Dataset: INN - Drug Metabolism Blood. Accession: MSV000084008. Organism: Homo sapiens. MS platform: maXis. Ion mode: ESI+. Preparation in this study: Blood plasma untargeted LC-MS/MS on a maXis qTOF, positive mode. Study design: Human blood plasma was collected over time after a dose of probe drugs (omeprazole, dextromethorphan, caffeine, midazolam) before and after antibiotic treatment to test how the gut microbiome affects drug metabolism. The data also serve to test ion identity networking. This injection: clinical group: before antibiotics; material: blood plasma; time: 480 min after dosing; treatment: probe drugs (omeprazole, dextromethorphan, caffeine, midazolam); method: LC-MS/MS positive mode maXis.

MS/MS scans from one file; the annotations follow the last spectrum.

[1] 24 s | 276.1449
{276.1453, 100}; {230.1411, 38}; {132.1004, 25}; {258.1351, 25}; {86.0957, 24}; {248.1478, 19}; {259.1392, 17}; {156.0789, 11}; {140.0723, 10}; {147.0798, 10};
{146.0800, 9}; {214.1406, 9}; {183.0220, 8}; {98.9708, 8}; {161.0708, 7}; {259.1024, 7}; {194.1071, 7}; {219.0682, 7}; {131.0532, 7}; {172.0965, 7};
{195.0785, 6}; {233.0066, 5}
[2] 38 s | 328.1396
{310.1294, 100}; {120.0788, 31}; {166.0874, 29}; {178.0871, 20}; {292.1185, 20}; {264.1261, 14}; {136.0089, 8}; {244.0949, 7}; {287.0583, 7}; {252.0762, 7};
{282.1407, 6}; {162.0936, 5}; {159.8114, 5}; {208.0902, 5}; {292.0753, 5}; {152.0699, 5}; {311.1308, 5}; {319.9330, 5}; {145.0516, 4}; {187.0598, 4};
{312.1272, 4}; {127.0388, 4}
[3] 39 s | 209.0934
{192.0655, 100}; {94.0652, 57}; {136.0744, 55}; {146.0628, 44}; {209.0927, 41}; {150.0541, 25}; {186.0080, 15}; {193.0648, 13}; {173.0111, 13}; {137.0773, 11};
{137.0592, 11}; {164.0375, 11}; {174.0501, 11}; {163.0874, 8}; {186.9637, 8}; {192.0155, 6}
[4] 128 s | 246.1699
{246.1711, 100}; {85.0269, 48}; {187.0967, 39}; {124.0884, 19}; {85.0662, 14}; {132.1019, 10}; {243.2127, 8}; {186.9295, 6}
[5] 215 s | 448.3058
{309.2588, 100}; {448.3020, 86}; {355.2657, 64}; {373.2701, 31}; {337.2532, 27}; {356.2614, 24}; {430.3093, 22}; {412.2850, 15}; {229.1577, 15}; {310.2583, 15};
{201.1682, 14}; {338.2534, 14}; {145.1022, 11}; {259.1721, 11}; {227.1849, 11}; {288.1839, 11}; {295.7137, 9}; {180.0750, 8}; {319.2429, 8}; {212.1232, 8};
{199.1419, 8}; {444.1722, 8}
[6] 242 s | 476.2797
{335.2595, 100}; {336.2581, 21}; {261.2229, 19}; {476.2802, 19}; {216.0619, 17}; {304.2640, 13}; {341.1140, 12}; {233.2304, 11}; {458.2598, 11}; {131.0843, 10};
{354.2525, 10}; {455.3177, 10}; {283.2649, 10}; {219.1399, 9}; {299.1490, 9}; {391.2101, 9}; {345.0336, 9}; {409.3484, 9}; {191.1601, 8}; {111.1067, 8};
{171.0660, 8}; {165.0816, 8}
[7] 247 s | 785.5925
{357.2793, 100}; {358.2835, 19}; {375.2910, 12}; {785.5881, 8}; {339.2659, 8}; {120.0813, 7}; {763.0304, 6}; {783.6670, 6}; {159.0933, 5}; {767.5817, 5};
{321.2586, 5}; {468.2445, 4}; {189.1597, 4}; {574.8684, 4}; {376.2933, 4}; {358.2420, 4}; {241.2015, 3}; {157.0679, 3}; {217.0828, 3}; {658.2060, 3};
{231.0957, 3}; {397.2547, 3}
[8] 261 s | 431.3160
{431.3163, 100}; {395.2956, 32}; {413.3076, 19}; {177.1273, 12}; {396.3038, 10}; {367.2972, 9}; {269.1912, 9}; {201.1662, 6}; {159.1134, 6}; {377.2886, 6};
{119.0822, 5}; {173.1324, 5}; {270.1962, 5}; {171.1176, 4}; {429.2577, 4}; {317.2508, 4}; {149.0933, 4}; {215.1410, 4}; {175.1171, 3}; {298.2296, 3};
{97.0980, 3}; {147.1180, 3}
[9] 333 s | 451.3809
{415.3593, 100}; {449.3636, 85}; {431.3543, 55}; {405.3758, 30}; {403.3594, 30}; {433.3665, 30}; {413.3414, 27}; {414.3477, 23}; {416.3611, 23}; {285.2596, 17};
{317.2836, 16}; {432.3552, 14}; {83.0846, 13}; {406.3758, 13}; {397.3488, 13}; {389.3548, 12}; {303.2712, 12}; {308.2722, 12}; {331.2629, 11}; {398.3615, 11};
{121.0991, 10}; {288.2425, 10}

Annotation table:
1 (276.1449): Likely formula C12H21NO6 ([M+H]+, ion C12H22NO6+). Class: Carboxylic acids and derivatives.
Peaks: m/z 86.0957 C5H12N+ loss of C7H10O6; m/z 132.1004 C6H14NO2+ loss of C6H8O4; m/z 140.0723 C7H10NO2+ loss of C5H12O4; m/z 146.0800 C6H12NO3+ loss of C6H10O3; m/z 147.0798 C10H11O+ loss of C2H11NO5; m/z 172.0965 C8H14NO3+ loss of C4H8O3; m/z 230.1411 C11H20NO4+ loss of CH2O2; m/z 248.1478 C11H22NO5+ loss of CO; m/z 258.1351 C12H20NO5+ loss of H2O; m/z 276.1453 precursor
2 (328.1396): Likely formula C15H21NO7 ([M+H]+, ion C15H22NO7+). Class: Carboxylic acids and derivatives.
Peaks: m/z 127.0388 C6H7O3+; m/z 152.0699 C8H10NO2+ loss of C7H12O5; m/z 166.0874 C9H12NO2+ loss of C6H10O5; m/z 178.0871 C10H12NO2+ loss of C5H10O5; m/z 187.0598 C8H11O5+ loss of C7H11NO2; m/z 264.1261 C14H18NO4+ loss of CH2O2 + H2O; m/z 292.1185 C15H18NO5+ loss of 2 H2O; m/z 310.1294 C15H20NO6+ loss of H2O
3 (209.0934): C10H12N2O3, seen as [M+H]+; assigned to Kynurenine, Nc1ccccc1C(=O)CC(N)C(=O)O. Class: Organooxygen compounds.
Peaks: m/z 94.0652 C6H8N+ from *c1ccccc1N; m/z 136.0744 C8H10NO+ from *CC(=O)c1ccccc1N; m/z 137.0592 C8H9O2+ loss of C2H4N2O; m/z 150.0541 C8H8NO2+ loss of C2H5NO; m/z 163.0874 C9H11N2O+ loss of CH2O2; m/z 192.0655 C10H10NO3+ loss of NH3; m/z 209.0927 precursor
Candidates for C10H12N2O3 [M+H]+, with the chance of each: Kynurenine, Nc1ccccc1C(=O)CC(N)C(=O)O, p=94%; none of these, p=6%
4 (246.1699): Composition C12H24NO4+; not identified further. Class: Fatty Acyls.
Peaks: m/z 85.0269 C4H5O2+ loss of C8H19NO2; m/z 85.0662 C5H9O+ loss of C7H15NO3; m/z 132.1019 C6H14NO2+ loss of C6H10O2; m/z 187.0967 C9H15O4+ loss of C3H9N; m/z 246.1711 precursor
5 (448.3058): Composition C26H42NO5+; not identified further. Class: Steroids and steroid derivatives.
Peaks: m/z 145.1022 C11H13+; m/z 229.1577 C16H21O+; m/z 259.1721 C17H23O2+ loss of C9H19NO3; m/z 288.1839 C14H26NO5+ loss of C12H16; m/z 309.2588 C23H33+ loss of C3H9NO5; m/z 319.2429 C24H31+ loss of C2H11NO5; m/z 337.2532 C24H33O+ loss of C2H9NO4; m/z 355.2657 C24H35O2+ loss of C2H7NO3; m/z 356.2614 C23H34NO2+ loss of C3H8O3; m/z 373.2701 C24H37O3+ loss of C2H5NO2; m/z 412.2850 C26H38NO3+ loss of 2 H2O; m/z 448.3020 precursor
6 (476.2797): Fragments are those of a lysophosphatidylethanolamine. Mass fits LPE 18:3, C23H42NO7P, as [M+H]+. Double-bond position and branching are not determined.
Peaks: m/z 131.0843 C10H11+; m/z 171.0660 C8H11O4+; m/z 216.0619 C5H15NO6P+; m/z 219.1399 C14H19O2+; m/z 261.2229 C18H29O+; m/z 283.2649 C18H35O2+ loss of C5H8NO5P; m/z 304.2640 C20H34NO+ loss of C3H9O6P; m/z 335.2595 C21H35O3+ loss of C2H8NO4P; m/z 476.2802 precursor
7 (785.5925): Composition C48H81O8+; not identified further. Class: Steroids and steroid derivatives.
Peaks: m/z 321.2586 C24H33+; m/z 339.2659 C24H35O+; m/z 357.2793 C24H37O2+; m/z 375.2910 C24H39O3+; m/z 767.5817 C48H79O7+ loss of H2O; m/z 785.5881 precursor
Candidates for C24H40O4 [2M+H]+, with the chance of each: Deoxycholic acid, CC(CCC(=O)O)C1CCC2C3CCC4CC(O)CCC4(C)C3CC(O)C12C, p=30%; none of these, p=70%
8 (431.3160): [M+H]+ of C27H42O4; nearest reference C1CC2C(C(O)CC3=CC(=O)CCC32C)C2CCC(C(C)CCCC(C)C(=O)O)C12C, or a close isomer. (Steroids and steroid derivatives).
Peaks: m/z 147.1180 C11H15+; m/z 173.1324 C13H17+; m/z 177.1273 C12H17O+; m/z 201.1662 C15H21+; m/z 215.1410 C15H19O+; m/z 269.1912 C19H25O+ loss of C8H18O3; m/z 317.2508 C21H33O2+ loss of C6H10O2; m/z 367.2972 C26H39O+ loss of CH2O2 + H2O; m/z 377.2886 C27H37O+ loss of 3 H2O; m/z 395.2956 C27H39O2+ loss of 2 H2O; m/z 413.3076 C27H41O3+ loss of H2O; m/z 431.3163 precursor
9 (451.3809): Ion formula probably C28H51O4+.
Peaks: m/z 83.0846 C6H11+; m/z 303.2712 C21H35O+ loss of C7H16O3; m/z 317.2836 C22H37O+ loss of C6H14O3; m/z 397.3488 C28H45O+ loss of 3 H2O; m/z 403.3594 C27H47O2+ loss of CH4O2; m/z 405.3758 C27H49O2+ loss of CH2O2; m/z 415.3593 C28H47O2+ loss of 2 H2O; m/z 433.3665 C28H49O3+ loss of H2O
